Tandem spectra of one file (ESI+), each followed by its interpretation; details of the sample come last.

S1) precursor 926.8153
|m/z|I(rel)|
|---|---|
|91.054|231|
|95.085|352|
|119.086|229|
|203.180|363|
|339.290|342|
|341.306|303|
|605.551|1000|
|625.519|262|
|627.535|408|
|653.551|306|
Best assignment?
Level 3: TG 56:5 | C59H104O6 | [M+NH4]+. It comes off at 28.0 min.
Peak formulas, by exact mass: 91.054 C7H7+ | 95.085 C7H11+ | 119.086 C9H11+ | 203.180 C15H23+ | 339.290 C21H39O3+ | 341.306 C21H41O3+ | 605.551 C39H73O4+ | 625.519 C41H69O4+ | 627.535 C41H71O4+ | 653.551 C43H73O4+

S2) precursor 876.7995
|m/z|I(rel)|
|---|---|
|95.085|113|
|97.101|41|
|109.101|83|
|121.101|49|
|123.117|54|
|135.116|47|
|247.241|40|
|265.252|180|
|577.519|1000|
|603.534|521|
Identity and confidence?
triacylglycerol; TG 52:2; C55H102O6; [M+NH4]+. Sum composition; the individual chains are not resolved. It comes off at 28.0 min.
Peak formulas, by exact mass: 95.085 C7H11+ | 97.101 C7H13+ | 109.101 C8H13+ | 121.101 C9H13+ | 123.117 C9H15+ | 135.116 C10H15+ | 265.252 C18H33O+ | 577.519 C37H69O4+ | 603.534 C39H71O4+

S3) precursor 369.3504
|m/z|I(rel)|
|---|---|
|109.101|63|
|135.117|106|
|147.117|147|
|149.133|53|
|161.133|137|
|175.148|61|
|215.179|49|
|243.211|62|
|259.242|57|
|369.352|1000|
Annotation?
The ion is C27H45+. Confidence 1.00. It comes off at 28.0 min.
Peak formulas, by exact mass: 109.101 C8H13+ | 135.117 C10H15+ | 147.117 C11H15+ | 149.133 C11H17+ | 161.133 C12H17+ | 175.148 C13H19+ | 215.179 C16H23+ | 243.211 C18H27+ | 259.242 C19H31+ | 369.352 C27H45+ precursor

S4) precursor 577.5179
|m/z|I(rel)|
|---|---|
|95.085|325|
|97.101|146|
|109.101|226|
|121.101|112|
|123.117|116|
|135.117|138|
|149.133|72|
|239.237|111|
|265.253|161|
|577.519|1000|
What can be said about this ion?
The ion is C37H69O4+. Likely class: Glycerolipids. Confidence 1.00. It comes off at 28.1 min.
Peak formulas, by exact mass: 95.085 C7H11+ | 97.101 C7H13+ | 109.101 C8H13+ | 121.101 C9H13+ | 123.117 C9H15+ | 135.117 C10H15+ | 149.133 C11H17+ | 239.237 C16H31O+ | 265.253 C18H33O+ | 577.519 C37H69O4+ precursor

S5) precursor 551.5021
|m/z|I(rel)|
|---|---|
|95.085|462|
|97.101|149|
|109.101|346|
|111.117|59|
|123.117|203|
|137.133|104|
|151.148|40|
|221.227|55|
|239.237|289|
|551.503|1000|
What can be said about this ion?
The ion is C35H67O4+. Confidence 1.00. It comes off at 28.1 min.
Peak formulas, by exact mass: 95.085 C7H11+ | 97.101 C7H13+ | 109.101 C8H13+ | 111.117 C8H15+ | 123.117 C9H15+ | 137.133 C10H17+ | 151.148 C11H19+ | 221.227 C16H29+ | 239.237 C16H31O+ | 551.503 C35H67O4+ precursor

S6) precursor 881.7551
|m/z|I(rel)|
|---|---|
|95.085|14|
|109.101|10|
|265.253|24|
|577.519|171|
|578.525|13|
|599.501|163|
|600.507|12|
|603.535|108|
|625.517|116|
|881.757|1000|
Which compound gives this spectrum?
Ion C55H102NaO6+, likely [M+Na]+ of C55H102O6; structure open. Confidence 0.95. It comes off at 28.1 min.
Peak formulas, by exact mass: 95.085 C7H11+ | 109.101 C8H13+ | 265.253 C18H33O+ | 577.519 C37H69O4+ | 603.535 C39H71O4+ | 625.517 C39H70NaO4+ | 881.757 C55H102NaO6+ precursor

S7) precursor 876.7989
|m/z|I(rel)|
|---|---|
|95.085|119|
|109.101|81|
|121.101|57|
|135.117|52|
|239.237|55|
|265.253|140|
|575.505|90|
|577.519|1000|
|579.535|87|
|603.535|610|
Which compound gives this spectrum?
Lipid: TG 52:2 (C55H102O6, [M+NH4]+). Sum composition; the individual chains are not resolved. It comes off at 28.2 min.
Peak formulas, by exact mass: 95.085 C7H11+ | 109.101 C8H13+ | 121.101 C9H13+ | 135.117 C10H15+ | 239.237 C16H31O+ | 265.253 C18H33O+ | 575.505 C37H67O4+ | 577.519 C37H69O4+ | 579.535 C37H71O4+ | 603.535 C39H71O4+

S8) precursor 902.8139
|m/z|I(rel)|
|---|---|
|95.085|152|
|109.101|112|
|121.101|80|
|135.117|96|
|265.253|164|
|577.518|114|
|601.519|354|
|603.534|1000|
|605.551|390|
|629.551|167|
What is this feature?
Lipid: TG 54:3 (C57H104O6, [M+NH4]+). Only the total of carbons and double bonds is known. It comes off at 28.2 min.
Peak formulas, by exact mass: 95.085 C7H11+ | 109.101 C8H13+ | 121.101 C9H13+ | 135.117 C10H15+ | 265.253 C18H33O+ | 577.518 C37H69O4+ | 601.519 C39H69O4+ | 603.534 C39H71O4+ | 605.551 C39H73O4+ | 629.551 C41H73O4+

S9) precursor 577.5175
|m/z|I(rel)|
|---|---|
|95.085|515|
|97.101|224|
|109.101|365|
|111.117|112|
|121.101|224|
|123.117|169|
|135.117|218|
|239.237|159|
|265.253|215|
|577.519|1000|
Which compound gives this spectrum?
The ion is C37H69O4+. Confidence 1.00. It comes off at 28.2 min.
Peak formulas, by exact mass: 95.085 C7H11+ | 97.101 C7H13+ | 109.101 C8H13+ | 111.117 C8H15+ | 121.101 C9H13+ | 123.117 C9H15+ | 135.117 C10H15+ | 239.237 C16H31O+ | 265.253 C18H33O+ | 577.519 C37H69O4+ precursor

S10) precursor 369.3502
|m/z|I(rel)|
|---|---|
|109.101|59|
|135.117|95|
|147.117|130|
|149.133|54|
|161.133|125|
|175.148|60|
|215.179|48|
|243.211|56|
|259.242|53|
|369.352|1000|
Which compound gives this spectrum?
The ion is C27H45+. Likely class: Steroids and steroid derivatives. Confidence 1.00. It comes off at 28.2 min.
Peak formulas, by exact mass: 109.101 C8H13+ | 135.117 C10H15+ | 147.117 C11H15+ | 149.133 C11H17+ | 161.133 C12H17+ | 175.148 C13H19+ | 215.179 C16H23+ | 243.211 C18H27+ | 259.242 C19H31+ | 369.352 C27H45+ precursor

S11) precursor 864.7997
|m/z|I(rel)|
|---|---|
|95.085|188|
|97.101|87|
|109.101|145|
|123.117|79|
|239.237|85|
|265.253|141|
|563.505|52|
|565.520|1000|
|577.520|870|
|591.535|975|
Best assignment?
triacylglycerol; TG 51:1; C54H102O6; [M+NH4]+. It comes off at 28.2 min.
Peak formulas, by exact mass: 95.085 C7H11+ | 97.101 C7H13+ | 109.101 C8H13+ | 123.117 C9H15+ | 239.237 C16H31O+ | 265.253 C18H33O+ | 563.505 C36H67O4+ | 565.520 C36H69O4+ | 577.520 C37H69O4+ | 591.535 C38H71O4+

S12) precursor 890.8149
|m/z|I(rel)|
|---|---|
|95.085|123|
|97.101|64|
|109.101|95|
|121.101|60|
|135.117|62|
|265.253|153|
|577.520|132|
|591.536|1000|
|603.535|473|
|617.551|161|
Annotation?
Lipid: TG 53:2 (C56H104O6, [M+NH4]+). Sum composition; the individual chains are not resolved. It comes off at 28.2 min.
Peak formulas, by exact mass: 95.085 C7H11+ | 97.101 C7H13+ | 109.101 C8H13+ | 121.101 C9H13+ | 135.117 C10H15+ | 265.253 C18H33O+ | 577.520 C37H69O4+ | 591.536 C38H71O4+ | 603.535 C39H71O4+ | 617.551 C40H73O4+

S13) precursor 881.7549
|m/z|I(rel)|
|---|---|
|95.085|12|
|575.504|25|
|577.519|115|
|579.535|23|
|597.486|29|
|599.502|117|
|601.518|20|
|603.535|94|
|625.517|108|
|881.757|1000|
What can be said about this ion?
Ion C55H102NaO6+, likely [M+Na]+ of C55H102O6; structure open. Confidence 0.96. It comes off at 28.2 min.
Peak formulas, by exact mass: 95.085 C7H11+ | 575.504 C37H67O4+ | 577.519 C37H69O4+ | 579.535 C37H71O4+ | 597.486 C37H66NaO4+ | 603.535 C39H71O4+ | 625.517 C39H70NaO4+ | 881.757 C55H102NaO6+ precursor

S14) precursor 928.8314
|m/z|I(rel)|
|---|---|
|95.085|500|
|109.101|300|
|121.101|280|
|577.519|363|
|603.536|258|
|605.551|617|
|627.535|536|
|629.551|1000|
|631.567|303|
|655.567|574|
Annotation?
Level 3: TG 56:4 | C59H106O6 | [M+NH4]+. It comes off at 28.3 min.
Peak formulas, by exact mass: 95.085 C7H11+ | 109.101 C8H13+ | 121.101 C9H13+ | 577.519 C37H69O4+ | 603.536 C39H71O4+ | 605.551 C39H73O4+ | 627.535 C41H71O4+ | 629.551 C41H73O4+ | 631.567 C41H75O4+ | 655.567 C43H75O4+

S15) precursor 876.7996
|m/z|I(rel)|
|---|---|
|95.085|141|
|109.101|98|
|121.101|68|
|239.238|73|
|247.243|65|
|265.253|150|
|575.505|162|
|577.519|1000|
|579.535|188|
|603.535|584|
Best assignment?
Lipid: TG 52:2 (C55H102O6, [M+NH4]+). It comes off at 28.3 min.
Peak formulas, by exact mass: 95.085 C7H11+ | 109.101 C8H13+ | 121.101 C9H13+ | 239.238 C16H31O+ | 247.243 C18H31+ | 265.253 C18H33O+ | 575.505 C37H67O4+ | 577.519 C37H69O4+ | 579.535 C37H71O4+ | 603.535 C39H71O4+

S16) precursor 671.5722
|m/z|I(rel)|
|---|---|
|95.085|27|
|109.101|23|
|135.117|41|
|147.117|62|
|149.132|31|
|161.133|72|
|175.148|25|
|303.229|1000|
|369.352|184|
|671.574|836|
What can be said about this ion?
Level 3: C45H76O2 | [M+Na]+ | CE 18:2 or isomer. Double-bond position and branching are not determined. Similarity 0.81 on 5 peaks. It comes off at 28.3 min.
Peak formulas, by exact mass: 161.133 C12H17+ | 303.229 C18H32NaO2+ | 369.352 C27H45+ | 671.574 C45H76NaO2+ precursor

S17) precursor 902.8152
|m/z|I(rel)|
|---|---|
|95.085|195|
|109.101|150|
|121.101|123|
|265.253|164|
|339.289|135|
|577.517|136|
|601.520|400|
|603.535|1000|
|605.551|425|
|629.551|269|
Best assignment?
Lipid: TG 54:3 (C57H104O6, [M+NH4]+). It comes off at 28.3 min.
Peak formulas, by exact mass: 95.085 C7H11+ | 109.101 C8H13+ | 121.101 C9H13+ | 265.253 C18H33O+ | 339.289 C21H39O3+ | 577.517 C37H69O4+ | 601.520 C39H69O4+ | 603.535 C39H71O4+ | 605.551 C39H73O4+ | 629.551 C41H73O4+

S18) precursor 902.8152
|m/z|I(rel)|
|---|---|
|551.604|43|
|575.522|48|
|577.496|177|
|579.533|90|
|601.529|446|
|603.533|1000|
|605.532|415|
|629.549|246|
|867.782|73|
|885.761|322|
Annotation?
The ion is C57H108NO6+. Confidence 1.00. It comes off at 28.3 min.
Peak formulas, by exact mass: 579.533 C37H71O4+ | 603.533 C39H71O4+ | 629.549 C41H73O4+ | 867.782 C57H103O5+ (loss of H2O + NH3)

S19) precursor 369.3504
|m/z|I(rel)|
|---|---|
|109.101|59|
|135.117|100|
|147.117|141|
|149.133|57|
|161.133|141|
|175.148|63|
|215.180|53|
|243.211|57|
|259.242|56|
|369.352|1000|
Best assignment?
The ion is C27H45+. Confidence 1.00. It comes off at 28.3 min.
Peak formulas, by exact mass: 109.101 C8H13+ | 135.117 C10H15+ | 147.117 C11H15+ | 149.133 C11H17+ | 161.133 C12H17+ | 175.148 C13H19+ | 215.180 C16H23+ | 243.211 C18H27+ | 259.242 C19H31+ | 369.352 C27H45+ precursor

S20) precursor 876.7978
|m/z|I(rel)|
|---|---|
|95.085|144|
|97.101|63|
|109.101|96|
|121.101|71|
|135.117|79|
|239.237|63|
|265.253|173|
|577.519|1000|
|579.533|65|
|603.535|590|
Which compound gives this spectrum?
Lipid: TG 52:2 (C55H102O6, [M+NH4]+). It comes off at 28.5 min.
Peak formulas, by exact mass: 95.085 C7H11+ | 97.101 C7H13+ | 109.101 C8H13+ | 121.101 C9H13+ | 135.117 C10H15+ | 239.237 C16H31O+ | 265.253 C18H33O+ | 577.519 C37H69O4+ | 579.533 C37H71O4+ | 603.535 C39H71O4+

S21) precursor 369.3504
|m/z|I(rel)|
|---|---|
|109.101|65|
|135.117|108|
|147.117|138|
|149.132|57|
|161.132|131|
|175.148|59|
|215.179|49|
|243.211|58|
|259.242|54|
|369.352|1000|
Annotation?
The ion is C27H45+. Confidence 1.00. It comes off at 28.5 min.
Peak formulas, by exact mass: 109.101 C8H13+ | 135.117 C10H15+ | 147.117 C11H15+ | 149.132 C11H17+ | 161.132 C12H17+ | 175.148 C13H19+ | 215.179 C16H23+ | 243.211 C18H27+ | 259.242 C19H31+ | 369.352 C27H45+ precursor

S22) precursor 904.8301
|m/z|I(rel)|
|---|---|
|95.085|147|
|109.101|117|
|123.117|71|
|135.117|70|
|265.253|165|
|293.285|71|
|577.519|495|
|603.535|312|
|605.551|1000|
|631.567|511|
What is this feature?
Lipid: TG 54:2 (C57H106O6, [M+NH4]+). It comes off at 28.5 min.
Peak formulas, by exact mass: 95.085 C7H11+ | 109.101 C8H13+ | 123.117 C9H15+ | 135.117 C10H15+ | 265.253 C18H33O+ | 293.285 C20H37O+ | 577.519 C37H69O4+ | 603.535 C39H71O4+ | 605.551 C39H73O4+ | 631.567 C41H75O4+

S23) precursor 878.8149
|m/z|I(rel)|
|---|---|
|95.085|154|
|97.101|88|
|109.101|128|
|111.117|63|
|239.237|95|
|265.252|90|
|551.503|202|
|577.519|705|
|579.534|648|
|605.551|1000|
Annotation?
Lipid: TG 52:1 (C55H104O6, [M+NH4]+). Sum composition; the individual chains are not resolved. It comes off at 28.5 min.
Peak formulas, by exact mass: 95.085 C7H11+ | 97.101 C7H13+ | 109.101 C8H13+ | 111.117 C8H15+ | 239.237 C16H31O+ | 265.252 C18H33O+ | 551.503 C35H67O4+ | 577.519 C37H69O4+ | 579.534 C37H71O4+ | 605.551 C39H73O4+

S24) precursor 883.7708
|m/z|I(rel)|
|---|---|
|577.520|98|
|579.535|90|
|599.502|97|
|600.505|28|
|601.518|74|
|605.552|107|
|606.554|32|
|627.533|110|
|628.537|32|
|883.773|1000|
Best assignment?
Ion C55H104NaO6+, likely [M+Na]+ of C55H104O6; structure open. Likely class: Glycerolipids. Confidence 0.99. It comes off at 28.6 min.
Peak formulas, by exact mass: 577.520 C37H69O4+ | 579.535 C37H71O4+ | 599.502 C37H68NaO4+ | 605.552 C39H73O4+ | 627.533 C39H72NaO4+ | 883.773 C55H104NaO6+ precursor

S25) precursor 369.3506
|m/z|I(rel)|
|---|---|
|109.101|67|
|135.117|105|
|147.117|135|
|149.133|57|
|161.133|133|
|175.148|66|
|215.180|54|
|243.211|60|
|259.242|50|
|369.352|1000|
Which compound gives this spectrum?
The ion is C27H45+. Likely class: Steroids and steroid derivatives. Confidence 1.00. It comes off at 28.6 min.
Peak formulas, by exact mass: 109.101 C8H13+ | 135.117 C10H15+ | 147.117 C11H15+ | 149.133 C11H17+ | 161.133 C12H17+ | 175.148 C13H19+ | 215.180 C16H23+ | 243.211 C18H27+ | 259.242 C19H31+ | 369.352 C27H45+ precursor

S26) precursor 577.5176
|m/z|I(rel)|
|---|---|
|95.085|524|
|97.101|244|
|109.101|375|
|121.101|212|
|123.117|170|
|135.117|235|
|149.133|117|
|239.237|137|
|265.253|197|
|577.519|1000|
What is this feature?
The ion is C37H69O4+. Confidence 1.00. It comes off at 28.7 min.
Peak formulas, by exact mass: 95.085 C7H11+ | 97.101 C7H13+ | 109.101 C8H13+ | 121.101 C9H13+ | 123.117 C9H15+ | 135.117 C10H15+ | 149.133 C11H17+ | 239.237 C16H31O+ | 265.253 C18H33O+ | 577.519 C37H69O4+ precursor

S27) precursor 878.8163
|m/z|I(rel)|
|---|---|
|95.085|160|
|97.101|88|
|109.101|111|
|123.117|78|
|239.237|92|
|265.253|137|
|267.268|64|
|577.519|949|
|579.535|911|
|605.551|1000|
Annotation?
Level 3: TG 52:1 | C55H104O6 | [M+NH4]+. Sum composition; the individual chains are not resolved. It comes off at 28.7 min.
Peak formulas, by exact mass: 95.085 C7H11+ | 97.101 C7H13+ | 109.101 C8H13+ | 123.117 C9H15+ | 239.237 C16H31O+ | 265.253 C18H33O+ | 267.268 C18H35O+ | 577.519 C37H69O4+ | 579.535 C37H71O4+ | 605.551 C39H73O4+

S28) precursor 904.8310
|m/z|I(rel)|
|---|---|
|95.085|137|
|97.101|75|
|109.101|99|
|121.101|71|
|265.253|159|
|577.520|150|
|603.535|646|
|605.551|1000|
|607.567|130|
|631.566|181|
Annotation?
Lipid: TG 54:2 (C57H106O6, [M+NH4]+). Sum composition; the individual chains are not resolved. It comes off at 28.7 min.
Peak formulas, by exact mass: 95.085 C7H11+ | 97.101 C7H13+ | 109.101 C8H13+ | 121.101 C9H13+ | 265.253 C18H33O+ | 577.520 C37H69O4+ | 603.535 C39H71O4+ | 605.551 C39H73O4+ | 607.567 C39H75O4+ | 631.566 C41H75O4+

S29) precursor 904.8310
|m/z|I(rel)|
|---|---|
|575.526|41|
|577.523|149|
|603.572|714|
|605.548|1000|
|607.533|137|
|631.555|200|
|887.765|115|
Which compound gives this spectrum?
Tentative composition C57H110NO6+. It comes off at 28.7 min.
Peak formulas, by exact mass: 575.526 C34H71O6+ | 603.572 C40H75O3+ | 605.548 C39H73O4+ | 631.555 C40H73NO4+•

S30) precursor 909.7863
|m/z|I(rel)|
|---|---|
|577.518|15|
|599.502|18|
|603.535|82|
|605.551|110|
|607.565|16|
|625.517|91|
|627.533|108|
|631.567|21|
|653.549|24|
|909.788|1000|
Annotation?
Ion C57H106NaO6+, likely [M+Na]+ of C57H106O6; structure open. Confidence 0.99. It comes off at 28.7 min.
Peak formulas, by exact mass: 603.535 C39H71O4+ | 605.551 C39H73O4+ | 625.517 C39H70NaO4+ | 631.567 C41H75O4+ | 653.549 C41H74NaO4+ | 909.788 C57H106NaO6+ precursor

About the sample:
Source: Homo sapiens
Instrument: LTQ Velos ETD
Study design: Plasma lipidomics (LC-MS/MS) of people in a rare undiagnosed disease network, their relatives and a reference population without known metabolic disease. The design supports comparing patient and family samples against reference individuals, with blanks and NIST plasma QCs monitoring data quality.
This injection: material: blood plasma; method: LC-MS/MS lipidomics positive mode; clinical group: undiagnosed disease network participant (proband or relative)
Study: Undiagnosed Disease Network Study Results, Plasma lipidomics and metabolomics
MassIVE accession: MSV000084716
